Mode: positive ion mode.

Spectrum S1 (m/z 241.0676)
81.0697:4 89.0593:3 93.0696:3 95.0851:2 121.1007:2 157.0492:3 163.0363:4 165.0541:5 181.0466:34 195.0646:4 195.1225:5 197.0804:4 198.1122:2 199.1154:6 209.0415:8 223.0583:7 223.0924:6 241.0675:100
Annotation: Ion C9H14NaO6+, likely [M+Na]+ of C9H14O6; structure open. Observed at 33 s.
Peak assignments: 81.0697: C6H9+ (loss of C3H5NaO6); 89.0593: C4H9O2+ (loss of C5H5NaO4); 93.0696: C7H9+ (loss of C2H5NaO6); 95.0851: C7H11+ (loss of C2H3NaO6); 157.0492: C7H9O4+ (loss of C2H5NaO2); 163.0363: C7H8NaO3+ (loss of C2H6O3); 165.0541: C9H9O3+ (loss of H5NaO3); 181.0466: C7H10NaO4+ (loss of C2H4O2); 209.0415: C8H10NaO5+ (loss of CH4O); 241.0675: C9H14NaO6+ precursor

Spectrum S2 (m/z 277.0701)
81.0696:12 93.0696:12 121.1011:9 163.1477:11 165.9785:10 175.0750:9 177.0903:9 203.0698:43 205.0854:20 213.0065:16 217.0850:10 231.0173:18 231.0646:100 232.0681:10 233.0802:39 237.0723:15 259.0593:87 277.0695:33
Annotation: Ion C14H13O6+, likely [M+H]+ of C14H12O6; structure open. Observed at 34 s.
Peak assignments: 81.0696: C6H9+ (loss of C8H4O6); 93.0696: C7H9+ (loss of C7H4O6); 175.0750: C11H11O2+ (loss of C3H2O4); 177.0903: C11H13O2+ (loss of C3O4); 203.0698: C12H11O3+ (loss of C2H2O3); 205.0854: C12H13O3+ (loss of C2O3); 231.0646: C13H11O4+ (loss of CH2O2); 233.0802: C13H13O4+ (loss of CO2); 259.0593: C14H11O5+ (loss of H2O); 277.0695: C14H13O6+ precursor

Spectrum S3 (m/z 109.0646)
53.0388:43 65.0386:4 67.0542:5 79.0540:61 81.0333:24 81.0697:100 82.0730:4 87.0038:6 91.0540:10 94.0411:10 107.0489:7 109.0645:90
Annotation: The ion is C7H9O+. May be an in-source fragment. Observed at 35 s.
Peak assignments: 53.0388: C4H5+ (loss of C3H4O); 67.0542: C5H7+ (loss of C2H2O); 79.0540: C6H7+ (loss of CH2O); 81.0333: C5H5O+ (loss of C2H4); 81.0697: C6H9+ (loss of CO); 91.0540: C7H7+ (loss of H2O); 109.0645: C7H9O+ precursor

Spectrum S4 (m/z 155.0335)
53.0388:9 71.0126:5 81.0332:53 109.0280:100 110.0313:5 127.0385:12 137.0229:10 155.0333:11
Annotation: The ion is C7H7O4+. Observed at 37 s.
Peak assignments: 53.0388: C4H5+ (loss of C3H2O4); 71.0126: C3H3O2+ (loss of C4H4O2); 81.0332: C5H5O+ (loss of C2H2O3); 109.0280: C6H5O2+ (loss of CH2O2); 127.0385: C6H7O3+ (loss of CO); 137.0229: C7H5O3+ (loss of H2O); 155.0333: C7H7O4+ precursor

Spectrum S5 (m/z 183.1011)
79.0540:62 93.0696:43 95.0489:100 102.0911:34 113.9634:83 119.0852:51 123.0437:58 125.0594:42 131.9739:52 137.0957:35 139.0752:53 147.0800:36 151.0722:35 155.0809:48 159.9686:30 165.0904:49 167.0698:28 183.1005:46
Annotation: The ion is C10H15O3+. Observed at 38 s.
Peak assignments: 79.0540: C6H7+ (loss of C4H8O3); 93.0696: C7H9+ (loss of C3H6O3); 95.0489: C6H7O+ (loss of C4H8O2); 119.0852: C9H11+ (loss of CH2O2 + H2O); 123.0437: C7H7O2+ (loss of C3H8O); 125.0594: C7H9O2+ (loss of C3H6O); 137.0957: C9H13O+ (loss of CH2O2); 139.0752: C8H11O2+ (loss of C2H4O); 147.0800: C10H11O+ (loss of 2 H2O); 165.0904: C10H13O2+ (loss of H2O); 167.0698: C9H11O3+ (loss of CH4); 183.1005: C10H15O3+ precursor

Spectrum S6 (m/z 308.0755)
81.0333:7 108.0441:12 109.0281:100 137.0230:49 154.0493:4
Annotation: The ion is C14H14NO7+. Observed at 38 s.
Peak assignments: 81.0333: C5H5O+; 108.0441: C6H6NO+; 109.0281: C6H5O2+ (loss of C8H9NO5); 137.0230: C7H5O3+ (loss of C7H9NO4); 154.0493: C7H8NO3+ (loss of C7H6O4)

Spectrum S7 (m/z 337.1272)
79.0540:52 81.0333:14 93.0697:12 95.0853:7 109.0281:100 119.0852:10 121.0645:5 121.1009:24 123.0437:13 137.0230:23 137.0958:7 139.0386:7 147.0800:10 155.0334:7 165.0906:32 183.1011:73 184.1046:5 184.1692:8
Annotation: Ion formula probably C17H21O7+. Observed at 40 s.
Peak assignments: 79.0540: C6H7+; 81.0333: C5H5O+; 93.0697: C7H9+; 95.0853: C7H11+; 109.0281: C6H5O2+; 119.0852: C9H11+; 121.0645: C8H9O+; 123.0437: C7H7O2+; 137.0230: C7H5O3+; 137.0958: C9H13O+; 139.0386: C7H7O3+ (loss of C10H14O4); 147.0800: C10H11O+ (loss of C7H10O6); 155.0334: C7H7O4+ (loss of C10H14O3); 165.0906: C10H13O2+ (loss of C7H8O5); 183.1011: C10H15O3+ (loss of C7H6O4)

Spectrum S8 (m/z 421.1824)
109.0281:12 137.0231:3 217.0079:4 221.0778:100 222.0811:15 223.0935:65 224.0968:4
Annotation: Ion C20H30NaO8+, likely [M+Na]+ of C20H30O8; structure open. Likely class: Macrolides and analogues. Observed at 42 s.
Structure candidates for C20H30O8 [M+Na]+, most likely first: CC(O)CC1CCC(=O)C=CC(=O)OC(CC(C)O)CCC(O)C=CC(=O)O1 (in silico): 17%; something else: 83%
Peak assignments: 109.0281: C6H5O2+; 221.0778: C10H14NaO4+; 223.0935: C10H16NaO4+ (loss of C10H14O4)

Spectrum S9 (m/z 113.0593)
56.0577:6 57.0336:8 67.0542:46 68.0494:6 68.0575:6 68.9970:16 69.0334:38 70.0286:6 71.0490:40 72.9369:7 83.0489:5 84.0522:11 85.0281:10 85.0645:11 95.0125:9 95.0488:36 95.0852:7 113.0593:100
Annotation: The ion is C6H9O2+. Observed at 45 s.
Peak assignments: 57.0336: C3H5O+ (loss of C3H4O); 67.0542: C5H7+ (loss of CH2O2); 68.9970: C3HO2+ (loss of C3H8); 69.0334: C4H5O+ (loss of C2H4O); 71.0490: C4H7O+ (loss of C2H2O); 83.0489: C5H7O+ (loss of CH2O); 85.0281: C4H5O2+ (loss of C2H4); 85.0645: C5H9O+ (loss of CO); 95.0488: C6H7O+ (loss of H2O); 113.0593: C6H9O2+ precursor

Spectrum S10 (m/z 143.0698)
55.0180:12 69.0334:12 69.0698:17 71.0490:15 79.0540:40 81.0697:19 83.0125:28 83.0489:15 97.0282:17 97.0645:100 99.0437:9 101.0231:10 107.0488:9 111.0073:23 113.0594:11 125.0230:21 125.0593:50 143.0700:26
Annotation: The ion is C7H11O3+. Observed at 45 s.
Peak assignments: 55.0180: C3H3O+ (loss of C4H8O2); 69.0334: C4H5O+ (loss of C3H6O2); 69.0698: C5H9+ (loss of C2H2O3); 71.0490: C4H7O+ (loss of C3H4O2); 79.0540: C6H7+ (loss of CH2O2 + H2O); 81.0697: C6H9+ (loss of CH2O3); 83.0125: C4H3O2+ (loss of C3H8O); 83.0489: C5H7O+ (loss of C2H4O2); 97.0282: C5H5O2+ (loss of C2H6O); 97.0645: C6H9O+ (loss of CH2O2); 99.0437: C5H7O2+ (loss of C2H4O); 101.0231: C4H5O3+ (loss of C3H6); 107.0488: C7H7O+ (loss of 2 H2O); 113.0594: C6H9O2+ (loss of CH2O); 125.0593: C7H9O2+ (loss of H2O); 143.0700: C7H11O3+ precursor

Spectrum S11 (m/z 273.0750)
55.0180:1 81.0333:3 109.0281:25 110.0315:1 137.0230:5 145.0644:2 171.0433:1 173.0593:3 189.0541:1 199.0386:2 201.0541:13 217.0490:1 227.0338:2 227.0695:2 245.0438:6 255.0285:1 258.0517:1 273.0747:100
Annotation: Ion C15H13O5+, likely [M+H]+ of C15H12O5; structure open. Observed at 47 s.
Structure candidates for C15H12O5 [M+H]+, most likely first: alternariol monomethyl ether, COc1cc(O)c2c(=O)oc3cc(O)cc(C)c3c2c1: 14%; something else: 86%
Peak assignments: 55.0180: C3H3O+; 81.0333: C5H5O+ (loss of C10H8O4); 109.0281: C6H5O2+ (loss of C9H8O3); 137.0230: C7H5O3+ (loss of C8H8O2); 145.0644: C10H9O+ (loss of C5H4O4); 171.0433: C11H7O2+ (loss of C4H6O3); 173.0593: C11H9O2+ (loss of C4H4O3); 189.0541: C11H9O3+ (loss of C4H4O2); 199.0386: C12H7O3+ (loss of C3H6O2); 201.0541: C12H9O3+ (loss of C3H4O2); 217.0490: C12H9O4+ (loss of C3H4O); 227.0338: C13H7O4+ (loss of C2H6O); 227.0695: C14H11O3+ (loss of CH2O2); 245.0438: C13H9O5+ (loss of C2H4); 273.0747: C15H13O5+ precursor

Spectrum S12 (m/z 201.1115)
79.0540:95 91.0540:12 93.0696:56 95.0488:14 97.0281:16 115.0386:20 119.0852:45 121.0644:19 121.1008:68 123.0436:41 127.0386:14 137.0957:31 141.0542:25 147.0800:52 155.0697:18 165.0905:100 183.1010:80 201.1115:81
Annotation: The ion is C10H17O4+. Observed at 47 s.
Peak assignments: 79.0540: C6H7+ (loss of C4H10O4); 91.0540: C7H7+ (loss of C3H10O4); 93.0696: C7H9+ (loss of C3H8O4); 95.0488: C6H7O+ (loss of C4H10O3); 97.0281: C5H5O2+ (loss of C5H12O2); 115.0386: C5H7O3+ (loss of C5H10O); 119.0852: C9H11+ (loss of CH6O4); 121.0644: C8H9O+ (loss of C2H8O3); 123.0436: C7H7O2+ (loss of C3H10O2); 127.0386: C6H7O3+ (loss of C4H10O); 137.0957: C9H13O+ (loss of CH2O2 + H2O); 141.0542: C7H9O3+ (loss of C3H8O); 147.0800: C10H11O+ (loss of 3 H2O); 155.0697: C8H11O3+ (loss of C2H6O); 165.0905: C10H13O2+ (loss of 2 H2O); 183.1010: C10H15O3+ (loss of H2O); 201.1115: C10H17O4+ precursor

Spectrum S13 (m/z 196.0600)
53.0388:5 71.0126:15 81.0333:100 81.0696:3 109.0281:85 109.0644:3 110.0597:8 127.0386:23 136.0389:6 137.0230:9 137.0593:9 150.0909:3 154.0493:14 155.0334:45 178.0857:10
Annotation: The ion is C9H10NO4+. Observed at 48 s.
Peak assignments: 53.0388: C4H5+ (loss of C5H5NO4); 71.0126: C3H3O2+ (loss of C6H7NO2); 81.0333: C5H5O+ (loss of C4H5NO3); 109.0281: C6H5O2+ (loss of C3H5NO2); 110.0597: C6H8NO+ (loss of C3H2O3); 127.0386: C6H7O3+ (loss of C3H3NO); 136.0389: C7H6NO2+ (loss of C2H4O2); 137.0230: C7H5O3+ (loss of C2H5NO); 137.0593: C8H9O2+ (loss of CHNO2); 154.0493: C7H8NO3+ (loss of C2H2O); 155.0334: C7H7O4+ (loss of C2H3N)

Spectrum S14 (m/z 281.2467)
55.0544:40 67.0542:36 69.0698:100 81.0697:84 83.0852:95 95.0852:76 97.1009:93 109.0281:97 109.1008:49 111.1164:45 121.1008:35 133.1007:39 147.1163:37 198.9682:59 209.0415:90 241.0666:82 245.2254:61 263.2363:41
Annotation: The ion is C18H33O2+. Likely class: Fatty Acyls. Observed at 51 s.
Peak assignments: 55.0544: C4H7+; 67.0542: C5H7+; 69.0698: C5H9+; 81.0697: C6H9+; 83.0852: C6H11+ (loss of C12H22O2); 95.0852: C7H11+ (loss of C11H22O2); 97.1009: C7H13+ (loss of C11H20O2); 109.1008: C8H13+ (loss of C10H20O2); 111.1164: C8H15+ (loss of C10H18O2); 133.1007: C10H13+ (loss of C8H20O2); 147.1163: C11H15+ (loss of C7H18O2); 245.2254: C18H29+ (loss of 2 H2O); 263.2363: C18H31O+ (loss of H2O)

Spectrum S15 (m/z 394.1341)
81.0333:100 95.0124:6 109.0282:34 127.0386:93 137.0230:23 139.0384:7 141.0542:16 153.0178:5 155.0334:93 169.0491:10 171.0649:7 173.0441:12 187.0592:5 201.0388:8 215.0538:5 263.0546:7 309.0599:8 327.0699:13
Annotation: Ion C15H24NO11+, likely [M+NH4]+ of C15H20O11; structure open. Observed at 51 s.
Peak assignments: 81.0333: C5H5O+; 95.0124: C5H3O2+; 109.0282: C6H5O2+; 127.0386: C6H7O3+; 137.0230: C7H5O3+; 139.0384: C7H7O3+; 141.0542: C7H9O3+; 153.0178: C7H5O4+; 155.0334: C7H7O4+; 169.0491: C8H9O4+; 171.0649: C8H11O4+; 173.0441: C7H9O5+; 187.0592: C8H11O5+; 201.0388: C8H9O6+ (loss of C7H15NO5); 215.0538: C9H11O6+ (loss of C6H13NO5); 263.0546: C13H11O6+ (loss of C2H13NO5); 309.0599: C14H13O8+ (loss of CH11NO3); 327.0699: C14H15O9+ (loss of CH9NO2)

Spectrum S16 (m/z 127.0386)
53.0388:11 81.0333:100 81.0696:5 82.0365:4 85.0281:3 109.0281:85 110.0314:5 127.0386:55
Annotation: The ion is C6H7O3+. Observed at 52 s.
Peak assignments: 53.0388: C4H5+ (loss of C2H2O3); 81.0333: C5H5O+ (loss of CH2O2); 109.0281: C6H5O2+ (loss of H2O); 127.0386: C6H7O3+ precursor

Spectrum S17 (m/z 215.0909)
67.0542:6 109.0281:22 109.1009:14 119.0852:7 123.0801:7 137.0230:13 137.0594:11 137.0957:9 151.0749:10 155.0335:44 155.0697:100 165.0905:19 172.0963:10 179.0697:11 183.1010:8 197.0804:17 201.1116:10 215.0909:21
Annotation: Ion C10H15O5+, likely [M+H]+ of C10H14O5; structure open. Observed at 52 s.
Peak assignments: 67.0542: C5H7+ (loss of C5H8O5); 109.0281: C6H5O2+ (loss of C4H10O3); 109.1009: C8H13+ (loss of C2H2O5); 119.0852: C9H11+ (loss of CH4O5); 123.0801: C8H11O+ (loss of C2H4O4); 137.0230: C7H5O3+ (loss of C3H10O2); 137.0594: C8H9O2+ (loss of C2H6O3); 137.0957: C9H13O+ (loss of CH2O4); 151.0749: C9H11O2+ (loss of CH2O2 + H2O); 155.0335: C7H7O4+ (loss of C3H8O); 155.0697: C8H11O3+ (loss of C2H4O2); 179.0697: C10H11O3+ (loss of 2 H2O); 197.0804: C10H13O4+ (loss of H2O); 215.0909: C10H15O5+ precursor

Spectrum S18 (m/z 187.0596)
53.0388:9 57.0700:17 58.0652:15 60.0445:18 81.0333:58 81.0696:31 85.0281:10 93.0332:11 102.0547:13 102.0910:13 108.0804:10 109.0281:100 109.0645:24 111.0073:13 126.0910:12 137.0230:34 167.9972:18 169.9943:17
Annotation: Ion C8H11O5+, likely [M+H]+ of C8H10O5; structure open. Observed at 54 s.
Structure candidates for C8H10O5 [M+H]+, most likely first: COC(=O)C1=CC(O)C(O)C2OC12: 21%; something else: 79%
Peak assignments: 53.0388: C4H5+ (loss of C4H6O5); 57.0700: C4H9+ (loss of C4H2O5); 81.0333: C5H5O+ (loss of C3H6O4); 81.0696: C6H9+ (loss of C2H2O5); 85.0281: C4H5O2+ (loss of C4H6O3); 93.0332: C6H5O+ (loss of C2H6O4); 109.0281: C6H5O2+ (loss of C2H6O3); 109.0645: C7H9O+ (loss of CH2O4); 111.0073: C5H3O3+ (loss of C3H8O2); 137.0230: C7H5O3+ (loss of CH6O2)

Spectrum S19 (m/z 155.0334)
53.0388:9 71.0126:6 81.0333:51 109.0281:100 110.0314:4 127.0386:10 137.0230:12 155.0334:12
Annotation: Ion C7H7O4+, likely [M+H]+ of C7H6O4; structure open. Observed at 57 s.
Peak assignments: 53.0388: C4H5+ (loss of C3H2O4); 71.0126: C3H3O2+ (loss of C4H4O2); 81.0333: C5H5O+ (loss of C2H2O3); 109.0281: C6H5O2+ (loss of CH2O2); 127.0386: C6H7O3+ (loss of CO); 137.0230: C7H5O3+ (loss of H2O); 155.0334: C7H7O4+ precursor

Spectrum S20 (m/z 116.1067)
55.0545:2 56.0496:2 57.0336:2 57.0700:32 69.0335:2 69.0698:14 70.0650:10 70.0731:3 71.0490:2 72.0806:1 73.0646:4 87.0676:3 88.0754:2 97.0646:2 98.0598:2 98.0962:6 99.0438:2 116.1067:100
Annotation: The ion is C6H14NO+. Observed at 59 s.
Peak assignments: 55.0545: C4H7+ (loss of C2H7NO); 56.0496: C3H6N+ (loss of C3H8O); 57.0336: C3H5O+ (loss of C3H9N); 57.0700: C4H9+ (loss of C2H5NO); 69.0698: C5H9+ (loss of CH5NO); 70.0650: C4H8N+ (loss of C2H6O); 71.0490: C4H7O+ (loss of C2H7N); 72.0806: C4H10N+ (loss of C2H4O); 73.0646: C4H9O+ (loss of C2H5N); 88.0754: C4H10NO+ (loss of C2H4); 98.0962: C6H12N+ (loss of H2O); 116.1067: C6H14NO+ precursor

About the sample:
Source: Alternaria
Instrument: Q Exactive
Sample: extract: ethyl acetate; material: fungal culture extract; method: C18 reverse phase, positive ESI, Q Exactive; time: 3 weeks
Project: Chemical and Genetic Fungal Diversity
